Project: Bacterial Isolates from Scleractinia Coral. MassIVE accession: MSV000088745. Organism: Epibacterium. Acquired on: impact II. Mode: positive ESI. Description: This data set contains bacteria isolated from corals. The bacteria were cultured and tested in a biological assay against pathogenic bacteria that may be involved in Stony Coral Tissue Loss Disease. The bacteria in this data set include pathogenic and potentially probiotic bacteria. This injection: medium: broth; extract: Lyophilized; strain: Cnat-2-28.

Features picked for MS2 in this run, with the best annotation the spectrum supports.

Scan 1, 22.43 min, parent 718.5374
81.070, 18.0 (C6H9+)
83.085, 15.5 (C6H11+)
85.101, 10.8 (C6H13+)
95.085, 30.9 (C7H11+)
97.101, 16.2 (C7H13+)
109.101, 17.9 (C8H13+)
121.101, 10.5 (C9H13+)
123.117, 10.0 (C9H15+)
577.519, 100.0 (C37H69O4+ (C2H8NO4P lost))
718.537, 40.7 (precursor)
Annotation: Fragments are those of a phosphatidylethanolamine. Mass fits PE 34:1, C39H76NO8P, as [M+H]+. Only the total of carbons and double bonds is known.

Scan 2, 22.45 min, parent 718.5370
81.070, 17.1 (C6H9+)
83.085, 18.0 (C6H11+)
85.101, 12.0 (C6H13+)
95.085, 33.3 (C7H11+)
97.101, 18.7 (C7H13+)
109.101, 19.6 (C8H13+)
123.117, 10.9 (C9H15+)
135.117, 9.5 (C10H15+)
577.518, 100.0 (C37H69O4+ (C2H8NO4P lost))
718.536, 41.5 (precursor)
Annotation: phosphatidylethanolamine; PE 34:1; C39H76NO8P; [M+H]+.

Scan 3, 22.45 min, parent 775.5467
81.070, 13.6 (C6H9+)
95.086, 25.3 (C7H11+)
109.101, 17.1 (C8H13+)
121.102, 9.1 (C9H13+)
149.132, 6.2 (C11H17+)
184.073, 29.3 (C9H12O4+•)
265.253, 16.5 (C18H33O+)
339.290, 15.7 (C21H39O3+)
409.306, 5.6 (C21H46O5P+)
603.534, 100.0 (C39H71O4+ (C3H9O6P lost))
Annotation: Tentative composition C42H80O10P+.

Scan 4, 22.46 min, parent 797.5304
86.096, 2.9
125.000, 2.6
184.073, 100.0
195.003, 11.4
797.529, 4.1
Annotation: Not annotated.

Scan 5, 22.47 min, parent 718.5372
81.070, 17.5 (C6H9+)
83.085, 16.8 (C6H11+)
85.101, 13.4 (C6H13+)
95.085, 32.4 (C7H11+)
97.101, 16.1 (C7H13+)
109.101, 21.3 (C8H13+)
123.117, 10.8 (C9H15+)
135.117, 10.1 (C10H15+)
577.519, 100.0 (C37H69O4+ (C2H8NO4P lost))
718.538, 40.6 (precursor)
Annotation: Level 3: PE 34:1 | C39H76NO8P | [M+H]+.

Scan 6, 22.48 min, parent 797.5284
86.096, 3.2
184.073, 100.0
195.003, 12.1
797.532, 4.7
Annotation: Not annotated.

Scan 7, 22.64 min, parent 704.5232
81.070, 12.7 (C6H9+)
95.085, 23.6 (C7H11+)
109.101, 12.7 (C8H13+)
121.100, 8.7 (C9H13+)
135.117, 10.6 (C10H15+)
239.237, 5.2 (C16H31O+)
280.264, 6.0 (C18H34NO+)
563.502, 100.0 (C36H67O4+ (C2H8NO4P lost))
704.521, 40.3 (precursor)
Annotation: phosphatidylethanolamine; PE 33:1; C38H74NO8P; [M+H]+.

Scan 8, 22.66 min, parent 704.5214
81.070, 10.7 (C6H9+)
85.101, 11.1 (C6H13+)
95.086, 23.8 (C7H11+)
109.101, 15.4 (C8H13+)
135.117, 10.6 (C10H15+)
237.222, 4.9 (C16H29O+)
251.238, 4.1 (C17H31O+)
280.264, 4.8 (C18H34NO+)
563.503, 100.0 (C36H67O4+ (C2H8NO4P lost))
704.522, 43.3 (precursor)
Annotation: Fragments are those of a phosphatidylethanolamine. Mass fits PE 33:1, C38H74NO8P, as [M+H]+. Sum composition; the individual chains are not resolved.

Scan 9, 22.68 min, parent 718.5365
81.070, 14.9 (C6H9+)
83.085, 14.8 (C6H11+)
85.101, 11.6 (C6H13+)
95.085, 27.6 (C7H11+)
97.101, 13.8 (C7H13+)
109.101, 16.9 (C8H13+)
115.086, 9.6
121.101, 9.5 (C9H13+)
577.518, 100.0 (C37H69O4+ (C2H8NO4P lost))
718.536, 39.3 (precursor)
Annotation: phosphatidylethanolamine; PE 34:1; C39H76NO8P; [M+H]+.

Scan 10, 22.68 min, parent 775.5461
95.085, 23.1 (C7H11+)
109.101, 13.4 (C8H13+)
121.102, 9.5 (C9H13+)
135.117, 8.9 (C10H15+)
149.133, 5.4 (C11H17+)
184.073, 20.5 (C9H12O4+•)
265.252, 16.6 (C18H33O+)
339.290, 15.6 (C21H39O3+)
409.306, 4.9 (C21H46O5P+)
603.534, 100.0 (C39H71O4+ (C3H9O6P lost))
Annotation: Tentative composition C42H80O10P+.

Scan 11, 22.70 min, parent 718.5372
81.069, 16.8 (C6H9+)
83.085, 15.6 (C6H11+)
85.101, 12.5 (C6H13+)
95.085, 28.4 (C7H11+)
97.101, 15.1 (C7H13+)
109.101, 19.5 (C8H13+)
115.086, 10.2
123.117, 10.9 (C9H15+)
577.518, 100.0 (C37H69O4+ (C2H8NO4P lost))
718.536, 40.6 (precursor)
Annotation: Fragments are those of a phosphatidylethanolamine. Mass fits PE 34:1, C39H76NO8P, as [M+H]+.

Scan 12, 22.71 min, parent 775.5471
69.069, 5.2 (C5H9+)
95.085, 22.5 (C7H11+)
109.101, 17.5 (C8H13+)
121.101, 8.2 (C9H13+)
135.117, 10.3 (C10H15+)
149.133, 7.7 (C11H17+)
184.073, 18.4 (C9H12O4+•)
265.253, 17.7 (C18H33O+)
339.289, 16.7 (C21H39O3+)
603.534, 100.0 (C39H71O4+ (C3H9O6P lost))
Annotation: Tentative composition C42H80O10P+.

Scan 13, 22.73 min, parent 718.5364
81.070, 15.7 (C6H9+)
83.085, 15.5 (C6H11+)
85.101, 11.7 (C6H13+)
95.085, 28.0 (C7H11+)
97.101, 15.4 (C7H13+)
109.101, 18.9 (C8H13+)
121.101, 9.2 (C9H13+)
123.117, 9.8 (C9H15+)
577.518, 100.0 (C37H69O4+ (C2H8NO4P lost))
718.536, 37.9 (precursor)
Annotation: PE 34:1, C39H76NO8P, [M+H]+; phosphatidylethanolamine by its class-specific fragments.

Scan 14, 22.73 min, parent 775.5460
83.085, 11.7 (C6H11+)
95.085, 20.6 (C7H11+)
109.101, 11.6 (C8H13+)
121.101, 11.7 (C9H13+)
135.117, 8.4 (C10H15+)
149.133, 5.3 (C11H17+)
184.073, 16.3 (C9H12O4+•)
265.253, 13.2 (C18H33O+)
339.290, 14.7 (C21H39O3+)
603.533, 100.0 (C39H71O4+ (C3H9O6P lost))
Annotation: Tentative composition C42H80O10P+.

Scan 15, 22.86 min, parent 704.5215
71.085, 8.9 (C5H11+)
81.070, 18.8 (C6H9+)
95.085, 35.4 (C7H11+)
97.101, 17.0 (C7H13+)
109.101, 18.5 (C8H13+)
111.117, 8.5 (C8H15+)
121.101, 14.9 (C9H13+)
251.237, 7.5 (C17H31O+)
563.502, 100.0 (C36H67O4+ (C2H8NO4P lost))
704.520, 37.8 (precursor)
Annotation: [M+H]+ of PE 33:1, C38H74NO8P (rule-based lipid annotation).

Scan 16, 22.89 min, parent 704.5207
81.070, 20.6 (C6H9+)
95.086, 33.1 (C7H11+)
109.101, 17.7 (C8H13+)
121.101, 13.1 (C9H13+)
123.117, 13.1 (C9H15+)
237.221, 4.6 (C16H29O+)
251.237, 6.3 (C17H31O+)
294.279, 6.2 (C19H36NO+)
563.502, 100.0 (C36H67O4+ (C2H8NO4P lost))
704.521, 41.9 (precursor)
Annotation: Fragments are those of a phosphatidylethanolamine. Mass fits PE 33:1, C38H74NO8P, as [M+H]+. Only the total of carbons and double bonds is known.

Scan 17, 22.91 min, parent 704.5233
71.085, 5.8 (C5H11+)
81.070, 14.2 (C6H9+)
95.086, 27.4 (C7H11+)
109.101, 12.1 (C8H13+)
121.101, 9.0 (C9H13+)
135.117, 9.1 (C10H15+)
149.133, 5.4 (C11H17+)
237.223, 5.7
563.504, 100.0 (C36H67O4+ (C2H8NO4P lost))
704.521, 45.0 (precursor)
Annotation: Level 3: PE 33:1 | C38H74NO8P | [M+H]+.

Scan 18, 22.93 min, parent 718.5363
81.070, 14.8 (C6H9+)
83.085, 14.6 (C6H11+)
85.101, 11.5 (C6H13+)
95.085, 28.5 (C7H11+)
97.101, 14.6 (C7H13+)
109.101, 18.3 (C8H13+)
121.101, 8.7 (C9H13+)
123.117, 8.6 (C9H15+)
577.519, 100.0 (C37H69O4+ (C2H8NO4P lost))
718.538, 39.7 (precursor)
Annotation: PE 34:1, C39H76NO8P, [M+H]+; phosphatidylethanolamine by its class-specific fragments.

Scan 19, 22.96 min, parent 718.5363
81.070, 15.3 (C6H9+)
83.085, 15.1 (C6H11+)
85.101, 12.4 (C6H13+)
95.085, 28.6 (C7H11+)
97.101, 15.7 (C7H13+)
109.101, 19.0 (C8H13+)
121.101, 9.3 (C9H13+)
123.116, 8.6 (C9H15+)
577.519, 100.0 (C37H69O4+ (C2H8NO4P lost))
718.537, 37.7 (precursor)
Annotation: phosphatidylethanolamine; PE 34:1; C39H76NO8P; [M+H]+.

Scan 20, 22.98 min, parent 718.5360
81.070, 16.6 (C6H9+)
83.085, 16.9 (C6H11+)
85.101, 12.0 (C6H13+)
95.085, 30.0 (C7H11+)
97.101, 15.8 (C7H13+)
109.101, 18.8 (C8H13+)
121.101, 10.6 (C9H13+)
130.050, 11.5 (C5H8NO3+)
577.518, 100.0 (C37H69O4+ (C2H8NO4P lost))
718.536, 38.1 (precursor)
Annotation: [M+H]+ of PE 34:1, C39H76NO8P (rule-based lipid annotation).

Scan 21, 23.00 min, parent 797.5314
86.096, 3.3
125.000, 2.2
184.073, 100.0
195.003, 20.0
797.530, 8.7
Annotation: Unassigned.

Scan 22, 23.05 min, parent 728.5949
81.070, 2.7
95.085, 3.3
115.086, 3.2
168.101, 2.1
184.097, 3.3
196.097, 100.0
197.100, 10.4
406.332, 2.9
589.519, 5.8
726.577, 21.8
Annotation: Unknown.

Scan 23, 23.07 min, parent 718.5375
81.070, 16.5 (C6H9+)
84.044, 31.2 (C4H6NO+)
95.085, 27.8 (C7H11+)
109.101, 20.2 (C8H13+)
130.050, 100.0 (C5H8NO3+)
147.076, 36.6
291.268, 19.4 (C20H35O+)
437.337, 27.6 (C23H50O5P+)
577.518, 79.8 (C37H69O4+ (C2H8NO4P lost))
718.536, 30.3 (precursor)
Annotation: PE 34:1, C39H76NO8P, [M+H]+; phosphatidylethanolamine by its class-specific fragments.

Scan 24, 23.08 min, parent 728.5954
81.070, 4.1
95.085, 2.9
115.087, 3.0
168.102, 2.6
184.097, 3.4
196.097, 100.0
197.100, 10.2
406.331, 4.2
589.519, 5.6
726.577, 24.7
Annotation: No annotation.

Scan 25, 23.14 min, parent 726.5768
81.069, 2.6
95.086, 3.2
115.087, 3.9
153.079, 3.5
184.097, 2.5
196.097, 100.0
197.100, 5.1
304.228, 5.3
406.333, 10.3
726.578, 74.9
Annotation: No annotation.

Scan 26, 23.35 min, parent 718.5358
81.070, 14.3 (C6H9+)
84.044, 26.3 (C4H6NO+)
95.085, 27.6 (C7H11+)
109.101, 18.2 (C8H13+)
130.050, 100.0 (C5H8NO3+)
147.077, 34.2
291.269, 17.4 (C20H35O+)
437.337, 25.6 (C23H50O5P+)
577.519, 75.1 (C37H69O4+ (C2H8NO4P lost))
718.537, 28.5 (precursor)
Annotation: Lipid: PE 34:1 (C39H76NO8P, [M+H]+).

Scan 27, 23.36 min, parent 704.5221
81.069, 14.3 (C6H9+)
95.086, 21.0 (C7H11+)
109.101, 16.3 (C8H13+)
121.101, 9.6 (C9H13+)
135.117, 7.8 (C10H15+)
219.210, 4.1 (C16H27+)
239.237, 4.0
280.263, 5.5 (C18H34NO+)
563.503, 100.0 (C36H67O4+ (C2H8NO4P lost))
704.521, 41.4 (precursor)
Annotation: [M+H]+ of PE 33:1, C38H74NO8P (rule-based lipid annotation).

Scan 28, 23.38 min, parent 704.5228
81.070, 14.6 (C6H9+)
95.085, 26.6 (C7H11+)
109.101, 14.2 (C8H13+)
121.101, 10.1 (C9H13+)
135.117, 10.7 (C10H15+)
237.220, 5.7
251.239, 5.5
294.280, 5.5 (C19H36NO+)
563.503, 100.0 (C36H67O4+ (C2H8NO4P lost))
704.523, 43.0 (precursor)
Annotation: Lipid: PE 33:1 (C38H74NO8P, [M+H]+).

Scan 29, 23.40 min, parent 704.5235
81.070, 12.0 (C6H9+)
95.085, 21.0 (C7H11+)
109.101, 14.5 (C8H13+)
121.101, 11.2 (C9H13+)
135.117, 7.4 (C10H15+)
237.222, 5.1 (C16H29O+)
251.238, 5.8 (C17H31O+)
563.503, 100.0 (C36H67O4+ (C2H8NO4P lost))
704.522, 38.9 (precursor)
Annotation: PE 33:1, C38H74NO8P, [M+H]+; phosphatidylethanolamine by its class-specific fragments.

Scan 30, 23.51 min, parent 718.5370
81.070, 16.1 (C6H9+)
83.085, 13.7 (C6H11+)
95.085, 29.5 (C7H11+)
97.101, 13.8 (C7H13+)
109.101, 18.2 (C8H13+)
130.050, 34.8 (C5H8NO3+)
147.077, 12.9
437.338, 10.8 (C23H50O5P+)
577.518, 100.0 (C37H69O4+ (C2H8NO4P lost))
718.537, 40.1 (precursor)
Annotation: phosphatidylethanolamine; PE 34:1; C39H76NO8P; [M+H]+.
